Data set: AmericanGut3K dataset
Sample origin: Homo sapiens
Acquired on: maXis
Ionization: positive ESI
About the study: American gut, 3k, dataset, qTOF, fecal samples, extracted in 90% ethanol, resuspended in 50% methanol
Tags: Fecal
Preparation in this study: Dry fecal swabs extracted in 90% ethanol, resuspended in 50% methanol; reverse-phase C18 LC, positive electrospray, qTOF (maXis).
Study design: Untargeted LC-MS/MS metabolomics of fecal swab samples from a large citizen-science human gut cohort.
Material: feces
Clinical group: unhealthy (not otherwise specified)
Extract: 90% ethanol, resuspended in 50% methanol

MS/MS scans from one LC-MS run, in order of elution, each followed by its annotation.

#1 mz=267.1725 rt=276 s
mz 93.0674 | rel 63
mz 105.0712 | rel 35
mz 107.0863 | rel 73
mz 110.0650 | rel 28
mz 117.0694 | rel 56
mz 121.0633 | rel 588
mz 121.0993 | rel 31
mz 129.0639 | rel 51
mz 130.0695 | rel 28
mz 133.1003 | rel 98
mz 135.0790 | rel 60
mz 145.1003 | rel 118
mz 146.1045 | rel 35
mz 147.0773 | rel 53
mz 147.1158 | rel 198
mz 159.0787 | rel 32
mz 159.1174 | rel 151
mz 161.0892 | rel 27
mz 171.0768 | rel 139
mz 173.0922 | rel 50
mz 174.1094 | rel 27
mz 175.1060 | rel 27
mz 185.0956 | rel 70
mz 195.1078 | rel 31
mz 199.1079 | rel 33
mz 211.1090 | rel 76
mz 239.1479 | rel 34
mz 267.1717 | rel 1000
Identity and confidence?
Ion formula C19H23O+; adduct and structure open.
Assigned peaks: 93.0674 C7H9+; 117.0694 C9H9+; 121.0633 C8H9O+; 121.0993 C9H13+; 133.1003 C10H13+; 135.0790 C9H11O+; 145.1003 C11H13+; 147.1158 C11H15+; 159.0787 C11H11O+; 199.1079 C14H15O+ loss of C5H8; 211.1090 C15H15O+ loss of C4H8; 267.1717 C19H23O+ (precursor)

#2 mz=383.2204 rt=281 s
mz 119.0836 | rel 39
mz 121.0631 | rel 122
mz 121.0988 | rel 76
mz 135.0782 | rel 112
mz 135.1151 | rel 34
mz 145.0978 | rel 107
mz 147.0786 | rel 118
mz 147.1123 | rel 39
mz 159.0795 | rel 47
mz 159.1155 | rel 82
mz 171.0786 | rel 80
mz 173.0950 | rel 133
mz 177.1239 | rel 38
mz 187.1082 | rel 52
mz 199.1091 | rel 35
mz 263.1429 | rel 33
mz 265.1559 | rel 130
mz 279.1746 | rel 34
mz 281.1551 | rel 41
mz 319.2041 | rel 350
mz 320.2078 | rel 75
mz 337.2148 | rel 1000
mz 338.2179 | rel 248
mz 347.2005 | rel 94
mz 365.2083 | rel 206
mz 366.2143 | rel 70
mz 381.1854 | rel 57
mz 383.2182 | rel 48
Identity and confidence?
Ion formula C24H31O4+; adduct and structure open. Class: Steroids and steroid derivatives.
Possible structures (probability): CC(C=CC(=O)O)C1CCC2C3C(O)CC4=CC(=O)C=CC4(C)C3CC(O)C12C as [M+H-H2O]+ 0.10; CC(C=CC(=O)O)C1CCC2C3CCC4=CC(=O)C=CC4(C)C3CC(=O)C12C as [M+H]+ (in silico) 0.09; other 0.81
Assigned peaks: 121.0631 C8H9O+; 121.0988 C9H13+; 135.0782 C9H11O+; 147.0786 C10H11O+; 159.0795 C11H11O+; 159.1155 C12H15+; 171.0786 C12H11O+; 173.0950 C12H13O+; 187.1082 C13H15O+; 265.1559 C19H21O+; 319.2041 C23H27O+ loss of CH2O2 + H2O; 337.2148 C23H29O2+ loss of CH2O2; 365.2083 C24H29O3+ loss of H2O; 383.2182 C24H31O4+ (precursor)

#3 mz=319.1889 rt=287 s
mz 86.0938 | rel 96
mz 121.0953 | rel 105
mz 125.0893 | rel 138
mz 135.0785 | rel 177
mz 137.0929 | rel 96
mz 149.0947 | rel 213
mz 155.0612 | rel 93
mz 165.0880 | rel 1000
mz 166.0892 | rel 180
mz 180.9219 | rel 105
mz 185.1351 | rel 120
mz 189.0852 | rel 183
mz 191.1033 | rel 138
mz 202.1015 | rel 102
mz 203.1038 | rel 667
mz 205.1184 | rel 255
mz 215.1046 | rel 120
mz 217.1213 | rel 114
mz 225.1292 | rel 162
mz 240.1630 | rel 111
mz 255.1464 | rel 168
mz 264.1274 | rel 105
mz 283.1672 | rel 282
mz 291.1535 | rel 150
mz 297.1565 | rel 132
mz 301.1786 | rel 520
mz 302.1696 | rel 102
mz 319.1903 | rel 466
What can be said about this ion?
Ion formula C19H27O4+; adduct and structure open.
Assigned peaks: 135.0785 C9H11O+; 149.0947 C10H13O+; 165.0880 C10H13O2+; 191.1033 C12H15O2+; 203.1038 C13H15O2+; 205.1184 C13H17O2+; 215.1046 C14H15O2+; 217.1213 C14H17O2+; 283.1672 C19H23O2+ loss of 2 H2O; 291.1535 C17H23O4+ loss of C2H4; 301.1786 C19H25O3+ loss of H2O; 319.1903 C19H27O4+ (precursor)

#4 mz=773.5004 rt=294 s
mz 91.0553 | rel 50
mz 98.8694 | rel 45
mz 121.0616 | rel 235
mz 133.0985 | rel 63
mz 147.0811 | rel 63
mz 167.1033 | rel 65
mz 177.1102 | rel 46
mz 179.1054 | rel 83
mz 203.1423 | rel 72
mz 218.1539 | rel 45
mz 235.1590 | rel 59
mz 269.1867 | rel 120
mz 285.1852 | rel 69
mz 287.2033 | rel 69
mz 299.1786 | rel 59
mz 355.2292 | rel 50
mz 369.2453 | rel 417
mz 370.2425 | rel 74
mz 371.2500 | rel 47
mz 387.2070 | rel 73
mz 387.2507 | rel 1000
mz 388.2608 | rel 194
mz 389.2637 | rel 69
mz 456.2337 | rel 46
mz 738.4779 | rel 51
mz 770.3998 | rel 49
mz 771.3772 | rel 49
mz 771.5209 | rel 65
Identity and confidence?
No confident match or formula.

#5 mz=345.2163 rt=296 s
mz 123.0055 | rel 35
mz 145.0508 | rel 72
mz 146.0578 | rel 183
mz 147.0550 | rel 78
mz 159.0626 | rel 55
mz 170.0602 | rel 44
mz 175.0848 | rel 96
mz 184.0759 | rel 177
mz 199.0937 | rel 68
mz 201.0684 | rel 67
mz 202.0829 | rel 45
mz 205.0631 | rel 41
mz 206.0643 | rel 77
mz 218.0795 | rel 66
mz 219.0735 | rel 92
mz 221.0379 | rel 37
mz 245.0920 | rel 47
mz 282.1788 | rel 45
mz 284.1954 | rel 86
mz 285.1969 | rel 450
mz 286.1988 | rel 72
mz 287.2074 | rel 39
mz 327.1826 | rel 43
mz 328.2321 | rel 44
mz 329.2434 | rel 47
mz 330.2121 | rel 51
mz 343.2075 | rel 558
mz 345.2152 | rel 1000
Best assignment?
No confident match or formula.

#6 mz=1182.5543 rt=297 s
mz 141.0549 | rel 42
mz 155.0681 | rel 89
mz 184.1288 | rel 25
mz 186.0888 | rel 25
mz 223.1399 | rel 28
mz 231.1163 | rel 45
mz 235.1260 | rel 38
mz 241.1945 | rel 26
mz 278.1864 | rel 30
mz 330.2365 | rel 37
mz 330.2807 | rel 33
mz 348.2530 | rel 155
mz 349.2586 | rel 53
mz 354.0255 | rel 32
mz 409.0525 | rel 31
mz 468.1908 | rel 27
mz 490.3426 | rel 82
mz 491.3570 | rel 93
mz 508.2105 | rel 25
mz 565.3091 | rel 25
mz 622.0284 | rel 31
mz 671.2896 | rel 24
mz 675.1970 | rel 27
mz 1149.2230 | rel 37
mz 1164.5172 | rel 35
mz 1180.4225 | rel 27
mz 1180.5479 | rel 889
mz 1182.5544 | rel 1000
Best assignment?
Not annotated.

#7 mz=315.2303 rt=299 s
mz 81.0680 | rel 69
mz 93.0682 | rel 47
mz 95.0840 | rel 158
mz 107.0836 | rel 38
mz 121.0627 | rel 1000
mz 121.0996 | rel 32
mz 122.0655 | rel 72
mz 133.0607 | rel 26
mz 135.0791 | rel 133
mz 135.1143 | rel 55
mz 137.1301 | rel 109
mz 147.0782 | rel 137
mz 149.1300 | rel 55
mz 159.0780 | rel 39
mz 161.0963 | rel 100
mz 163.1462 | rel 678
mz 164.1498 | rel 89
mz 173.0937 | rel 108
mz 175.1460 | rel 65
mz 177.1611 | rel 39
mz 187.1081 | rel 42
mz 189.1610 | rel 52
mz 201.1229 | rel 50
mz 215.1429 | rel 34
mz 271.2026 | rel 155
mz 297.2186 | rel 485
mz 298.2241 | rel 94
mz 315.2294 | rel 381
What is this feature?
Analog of Methandrostenolone (CC12C=CC(=O)C=C1CCC1C2CCC2(C)C1CCC2(C)O); mass difference +14.0157, +CH2. Likely C21H30O2, observed as [M+H]+. Probably one more CH2 (methylated form or homolog); the site is not known. The link is tentative.
Assigned peaks: 81.0680 C6H9+; 93.0682 C7H9+; 95.0840 C7H11+; 107.0836 C8H11+; 121.0627 C8H9O+; 121.0996 C9H13+; 135.0791 C9H11O+; 135.1143 C10H15+; 137.1301 C10H17+; 147.0782 C10H11O+; 149.1300 C11H17+; 159.0780 C11H11O+; 163.1462 C12H19+; 173.0937 C12H13O+; 175.1460 C13H19+; 177.1611 C13H21+; 187.1081 C13H15O+; 189.1610 C14H21+; 297.2186 C21H29O+ loss of H2O; 315.2294 C21H31O2+ (precursor)

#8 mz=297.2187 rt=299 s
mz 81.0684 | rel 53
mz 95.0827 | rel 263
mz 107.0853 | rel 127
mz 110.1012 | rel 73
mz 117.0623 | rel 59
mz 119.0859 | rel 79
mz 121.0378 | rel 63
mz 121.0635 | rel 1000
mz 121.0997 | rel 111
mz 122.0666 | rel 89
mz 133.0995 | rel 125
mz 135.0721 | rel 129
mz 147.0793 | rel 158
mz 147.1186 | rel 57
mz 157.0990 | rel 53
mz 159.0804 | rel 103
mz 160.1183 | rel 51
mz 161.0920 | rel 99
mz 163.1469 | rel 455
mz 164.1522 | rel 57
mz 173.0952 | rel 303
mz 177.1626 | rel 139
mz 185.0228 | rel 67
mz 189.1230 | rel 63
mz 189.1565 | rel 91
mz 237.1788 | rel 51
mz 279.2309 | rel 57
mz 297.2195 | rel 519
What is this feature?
Ion formula C21H29O+; adduct and structure open.
Possible structures (probability): C=CC1CCC2C3CCC4=CC(=O)C=CC4(C)C3CCC12C as [M+H]+ 0.15; Carijodienone, C=CC1CCC2C3CCC4(C=CC(=O)C=C4C)C3CCC12C as [M+H]+ 0.09; CCC1(O)CCC2C3CCC4=CC(=O)C=CC4(C)C3CCC21C as [M+H-H2O]+ 0.06; CCC1=CC2(C)CCC3C(CCC4=CC(=O)C=CC43C)C2C1 as [M+H]+ 0.06; CCC1=CCC2C3CCC4=CC(=O)C=CC4(C)C3CCC12C as [M+H]+ 0.04; other 0.60
Assigned peaks: 81.0684 C6H9+; 107.0853 C8H11+; 121.0635 C8H9O+; 121.0997 C9H13+; 133.0995 C10H13+; 147.0793 C10H11O+; 157.0990 C12H13+; 163.1469 C12H19+; 173.0952 C12H13O+; 177.1626 C13H21+; 297.2195 C21H29O+ (precursor)

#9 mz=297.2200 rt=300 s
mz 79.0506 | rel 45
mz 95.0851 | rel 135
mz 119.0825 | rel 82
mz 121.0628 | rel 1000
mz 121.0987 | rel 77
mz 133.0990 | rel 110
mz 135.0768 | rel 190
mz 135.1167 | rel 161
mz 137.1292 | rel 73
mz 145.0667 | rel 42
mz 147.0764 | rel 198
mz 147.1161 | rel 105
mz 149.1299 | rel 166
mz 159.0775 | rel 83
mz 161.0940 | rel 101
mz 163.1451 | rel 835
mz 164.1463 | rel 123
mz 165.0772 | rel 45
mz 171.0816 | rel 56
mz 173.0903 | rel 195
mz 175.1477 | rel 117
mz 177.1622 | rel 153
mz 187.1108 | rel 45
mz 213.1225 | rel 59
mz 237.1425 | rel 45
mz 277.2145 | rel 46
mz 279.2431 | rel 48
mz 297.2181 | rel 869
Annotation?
Ion formula C21H29O+; adduct and structure open.
Possible structures (probability): CCC1(O)CCC2C3CCC4=CC(=O)C=CC4(C)C3CCC21C as [M+H-H2O]+ 0.11; CC=C1CCC2C3CCC4=CC(=O)C=CC4(C)C3CCC12C as [M+H]+ 0.07; 17beta-Hydroxy-7alpha,17-dimethylandrosta-1,4-dien-3-one, CC1CC2=CC(=O)C=CC2(C)C2CCC3(C)C(CCC3(C)O)C12 as [M+H-H2O]+ 0.05; other 0.77
Assigned peaks: 95.0851 C7H11+; 121.0628 C8H9O+; 121.0987 C9H13+; 133.0990 C10H13+; 147.1161 C11H15+; 149.1299 C11H17+; 159.0775 C11H11O+; 161.0940 C11H13O+; 163.1451 C12H19+; 177.1622 C13H21+; 187.1108 C13H15O+; 297.2181 C21H29O+ (precursor)

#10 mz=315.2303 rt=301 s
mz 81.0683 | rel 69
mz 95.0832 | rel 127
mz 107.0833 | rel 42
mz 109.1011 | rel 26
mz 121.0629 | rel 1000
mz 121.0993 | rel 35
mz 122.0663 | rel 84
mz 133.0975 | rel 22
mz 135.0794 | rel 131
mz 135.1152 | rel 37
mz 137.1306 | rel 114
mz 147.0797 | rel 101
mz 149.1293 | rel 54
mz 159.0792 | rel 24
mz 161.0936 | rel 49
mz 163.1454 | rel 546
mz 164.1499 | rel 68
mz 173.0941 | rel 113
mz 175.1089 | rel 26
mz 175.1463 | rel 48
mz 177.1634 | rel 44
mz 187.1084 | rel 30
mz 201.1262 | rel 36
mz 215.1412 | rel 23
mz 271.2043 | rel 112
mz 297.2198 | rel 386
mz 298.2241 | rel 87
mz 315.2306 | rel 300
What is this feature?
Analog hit: Methandrostenolone | CC12C=CC(=O)C=C1CCC1C2CCC2(C)C1CCC2(C)O | [M+H]+ | delta +14.0157 | +CH2. Formula C21H30O2, [M+H]+. Probably one more CH2 (methylated form or homolog); the site is not known. The formula is firmer than the structure.
Assigned peaks: 81.0683 C6H9+; 95.0832 C7H11+; 107.0833 C8H11+; 109.1011 C8H13+; 121.0629 C8H9O+; 121.0993 C9H13+; 135.0794 C9H11O+; 135.1152 C10H15+; 137.1306 C10H17+; 147.0797 C10H11O+; 159.0792 C11H11O+; 161.0936 C11H13O+; 163.1454 C12H19+; 173.0941 C12H13O+; 175.1089 C12H15O+; 175.1463 C13H19+; 187.1084 C13H15O+; 201.1262 C14H17O+; 215.1412 C15H19O+; 297.2198 C21H29O+ loss of H2O; 315.2306 C21H31O2+ (precursor)

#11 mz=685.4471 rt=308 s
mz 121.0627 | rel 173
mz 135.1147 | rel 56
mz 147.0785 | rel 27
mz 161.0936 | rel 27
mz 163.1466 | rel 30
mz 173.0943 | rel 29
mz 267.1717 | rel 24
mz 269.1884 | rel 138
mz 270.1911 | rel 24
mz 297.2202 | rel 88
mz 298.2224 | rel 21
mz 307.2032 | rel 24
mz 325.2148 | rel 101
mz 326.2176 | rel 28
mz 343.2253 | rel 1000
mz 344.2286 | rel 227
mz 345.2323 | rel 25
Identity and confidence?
Ion formula C44H61O6+; adduct and structure open.
Assigned peaks: 121.0627 C8H9O+; 135.1147 C10H15+; 269.1884 C19H25O+; 325.2148 C22H29O2+; 343.2253 C22H31O3+

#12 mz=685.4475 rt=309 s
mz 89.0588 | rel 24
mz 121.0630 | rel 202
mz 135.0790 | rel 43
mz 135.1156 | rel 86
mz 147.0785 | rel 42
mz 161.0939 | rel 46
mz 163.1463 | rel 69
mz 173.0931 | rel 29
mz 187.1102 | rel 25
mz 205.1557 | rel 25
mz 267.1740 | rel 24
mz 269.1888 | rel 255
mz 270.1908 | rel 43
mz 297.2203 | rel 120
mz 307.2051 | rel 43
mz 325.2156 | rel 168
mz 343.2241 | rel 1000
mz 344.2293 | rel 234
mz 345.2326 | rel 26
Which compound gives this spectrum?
Ion formula C44H61O6+; adduct and structure open.
Assigned peaks: 121.0630 C8H9O+; 135.0790 C9H11O+; 135.1156 C10H15+; 147.0785 C10H11O+; 161.0939 C11H13O+; 163.1463 C12H19+; 269.1888 C19H25O+; 343.2241 C22H31O3+
